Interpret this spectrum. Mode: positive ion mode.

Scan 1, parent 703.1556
major, 33-100%: m/z 99.084 / 115.079 / 117.095 / 133.089 [C4H10FN4+] / 157.125 / 175.136 [C7H16FN4+] / 177.116 / 184.077 / 349.183 / 363.197 / 389.250 / 391.232 / 405.244 / 447.292 [C28H36FN4+] / 463.293 [C28H36FN4O+] / 700.117 / 700.448
moderate, 8-33%: m/z 233.178 / 623.398 / 648.763 / 649.093 / 683.438
Interpretation: Formula only (level 4): C31H36BrF3N4O4, [M+K]+. Retention time: 566 s.

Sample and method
Source: Mus musculus
MS platform: impact
Study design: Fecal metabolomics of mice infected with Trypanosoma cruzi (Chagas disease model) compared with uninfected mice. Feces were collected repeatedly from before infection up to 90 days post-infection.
Sample metadata: extract: 50% methanol; latitude and longitude as deposited: 32.84 N, 117.26 W; material: feces; time: day 28 post-infection; treatment: uninfected control; health: healthy; method: LC-MS C18 positive ESI, maXis Impact; infection phase: post
Tags: Chagas, fecal, Trypanosoma cruzi
